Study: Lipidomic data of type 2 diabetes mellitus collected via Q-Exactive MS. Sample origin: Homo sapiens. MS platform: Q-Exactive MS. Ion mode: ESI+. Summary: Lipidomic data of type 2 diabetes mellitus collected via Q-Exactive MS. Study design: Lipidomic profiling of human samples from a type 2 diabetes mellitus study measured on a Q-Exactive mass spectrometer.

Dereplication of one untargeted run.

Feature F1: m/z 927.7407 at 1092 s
67.055 / 95 C5H7+ | 69.071 / 53 C5H9+ | 79.055 / 47 C6H7+ | 81.070 / 108 C6H9+ | 83.086 / 54 C6H11+ | 91.055 / 37 C7H7+ | 93.070 / 50 C7H9+ | 95.086 / 96 C7H11+ | 100.113 / 49 | 103.084 / 44 | 105.070 / 34 C8H9+ | 109.101 / 47 C8H13+ | 121.101 / 35 C9H13+ | 601.518 / 34 C37H70NaO4+ | 623.503 / 45 C39H68NaO4+ | 645.486 / 32 C41H66NaO4+ | 647.500 / 41 | 927.740 / 1000 precursor
Best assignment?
Ion C59H100NaO6+, likely [M+Na]+ of C59H100O6; structure open. Class: Glycerolipids. Confidence 0.95.

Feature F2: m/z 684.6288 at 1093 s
55.019 / 246 C3H3O+ | 81.071 / 189 C6H9+ | 83.086 / 107 C6H11+ | 89.006 / 193 | 92.020 / 99 | 95.086 / 220 C7H11+ | 105.070 / 197 C8H9+ | 109.102 / 123 C8H13+ | 115.021 / 125 | 133.101 / 168 C10H13+ | 143.016 / 427 | 145.101 / 136 C11H13+ | 159.117 / 360 C12H15+ | 161.133 / 100 C12H17+ | 213.163 / 109 | 367.336 / 1000 C27H43+ | 368.338 / 128 | 385.346 / 503
Best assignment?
Ion C45H82NO3+, likely [M+NH4]+ of C45H78O3; structure open. Class: Steroids and steroid derivatives. Confidence 0.97.
Structure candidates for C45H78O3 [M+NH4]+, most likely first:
CCCCCCCCC=CCCCCCCCC(=O)OC1C=C2CC(O)CCC2(C)C2CCC3(C)C(C(C)CCCC(C)C)CCC3C12: 5%
CCCCCCCCC=CCCCCCCCC(=O)OC1CC(O)CC2=CCC3C4CCC(C(C)CCCC(C)C)C4(C)CCC3C21C: 4%
CCCCCCCCC=CCCCCCCCC(=O)OC1CCC2(C)C(=CC(O)C3C2CCC2(C)C(C(C)CCCC(C)C)CCC32)C1: 4%
something else: 87%

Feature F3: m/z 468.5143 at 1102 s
52.055 / 14 | 52.058 / 42 | 57.071 / 62 C4H9+ | 58.066 / 76 C3H8N+ | 69.071 / 30 C5H9+ | 71.086 / 58 C5H11+ | 85.102 / 34 C6H13+ | 92.019 / 9 | 92.025 / 11 | 338.378 / 220 C23H48N+ | 339.383 / 41 | 340.393 / 100 | 356.389 / 222 C23H50NO+ | 357.393 / 20 | 468.514 / 1000 precursor
Identity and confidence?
Ion C31H66NO+, likely [M]+ of C31H66NO; structure open. Confidence 0.90.

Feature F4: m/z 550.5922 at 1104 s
57.071 / 134 C4H9+ | 58.066 / 17 C3H8N+ | 60.045 / 15 C2H6NO+ | 67.055 / 18 C5H7+ | 69.071 / 45 C5H9+ | 71.086 / 111 C5H11+ | 81.071 / 41 C6H9+ | 83.086 / 40 C6H11+ | 85.102 / 59 C6H13+ | 92.020 / 33 | 95.086 / 39 C7H11+ | 109.101 / 29 C8H13+ | 282.316 / 198 C19H40N+ | 286.312 / 13 C18H40NO+ | 296.333 / 39 | 298.314 / 13 | 338.379 / 14 C23H48N+ | 550.593 / 1000 precursor
Identity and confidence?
Composition C37H76NO+; not identified further. Confidence 0.92.

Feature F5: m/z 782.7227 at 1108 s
57.071 / 597 C4H9+ | 67.055 / 254 C5H7+ | 69.071 / 266 C5H9+ | 71.086 / 767 C5H11+ | 81.070 / 466 C6H9+ | 83.086 / 252 C6H11+ | 85.102 / 433 C6H13+ | 95.086 / 683 C7H11+ | 97.102 / 177 C7H13+ | 109.101 / 383 C8H13+ | 123.117 / 150 C9H15+ | 184.073 / 501 C9H12O4+• | 509.456 / 1000 C32H61O4+ | 510.460 / 167 | 523.472 / 929 C33H63O4+ | 524.478 / 140 | 537.488 / 918 C34H65O4+ | 538.493 / 146
Annotation?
Formula only (level 4): ion C48H96NO6+; adduct uncertain.

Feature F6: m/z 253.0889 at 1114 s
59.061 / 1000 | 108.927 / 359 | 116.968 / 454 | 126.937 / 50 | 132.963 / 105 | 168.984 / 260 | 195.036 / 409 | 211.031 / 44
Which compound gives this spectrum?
Not annotated.

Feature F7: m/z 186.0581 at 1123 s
83.086 / 7 C6H11+ | 84.960 / 14 | 88.022 / 16 C3H6NS+ loss of C5H6O2 | 92.022 / 8 | 93.058 / 43 C6H7N+• | 106.066 / 162 C7H8N+ loss of CH4O2S | 125.000 / 12 | 126.091 / 45 C7H12NO+ loss of COS | 127.075 / 8 C7H11O2+ loss of CHNS | 130.159 / 15 | 168.047 / 40 C8H10NOS+ loss of H2O | 186.058 / 1000 precursor
What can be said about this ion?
Tentative composition C8H12NO2S+. Confidence 0.62.

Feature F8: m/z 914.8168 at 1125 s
67.055 / 528 C5H7+ | 69.071 / 388 C5H9+ | 81.071 / 688 C6H9+ | 83.086 / 323 C6H11+ | 93.070 / 219 C7H9+ | 95.086 / 703 C7H11+ | 97.102 / 263 C7H13+ | 109.102 / 347 C8H13+ | 264.268 / 519 | 265.273 / 274 | 334.250 / 203 C21H34O3+• | 336.248 / 228 | 601.519 / 454 C39H69O4+ | 614.529 / 196 C40H70O4+• | 615.533 / 1000 | 616.528 / 708 | 617.549 / 542 | 914.816 / 241 precursor
Annotation?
Lipid: TG 55:4 (C58H104O6, [M+NH4]+).

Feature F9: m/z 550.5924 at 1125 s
55.055 / 13 C4H7+ | 57.071 / 67 C4H9+ | 58.066 / 63 C3H8N+ | 67.055 / 24 C5H7+ | 69.071 / 37 C5H9+ | 71.086 / 59 C5H11+ | 81.071 / 23 C6H9+ | 83.086 / 27 C6H11+ | 85.102 / 42 C6H13+ | 86.060 / 12 C4H8NO+ | 92.023 / 39 | 95.086 / 46 C7H11+ | 97.102 / 26 C7H13+ | 109.102 / 22 C8H13+ | 282.316 / 107 C19H40N+ | 296.332 / 55 C20H42N+ | 520.581 / 10 | 550.593 / 1000 precursor
Annotation?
Composition C37H76NO+; not identified further. Confidence 0.92.

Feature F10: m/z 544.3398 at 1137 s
86.097 / 158 C5H12N+ | 125.000 / 84 C2H6O4P+ | 184.073 / 1000 C5H15NO4P+ | 544.339 / 100 precursor
What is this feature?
Ion C28H51NO7P+, likely [M+H]+ of C28H50NO7P; structure open. Class: Glycerophospholipids. Confidence 0.97.

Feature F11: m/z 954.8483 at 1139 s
67.055 / 752 C5H7+ | 69.071 / 465 C5H9+ | 71.086 / 273 C5H11+ | 79.055 / 393 C6H7+ | 81.071 / 875 C6H9+ | 83.086 / 444 C6H11+ | 91.055 / 282 C7H7+ | 93.070 / 396 C7H9+ | 95.086 / 1000 C7H11+ | 97.102 / 287 C7H13+ | 109.101 / 453 C8H13+ | 121.101 / 410 C9H13+ | 577.522 / 336 C37H69O4+ | 605.550 / 288 | 653.550 / 354 C43H73O4+ | 655.567 / 767 C43H75O4+ | 656.573 / 500 | 954.854 / 343 precursor
Identity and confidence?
Lipid: TG 58:5 (C61H108O6, [M+NH4]+).

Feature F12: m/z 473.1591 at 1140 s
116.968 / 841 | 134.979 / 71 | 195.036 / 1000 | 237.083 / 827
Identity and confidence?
Not annotated.
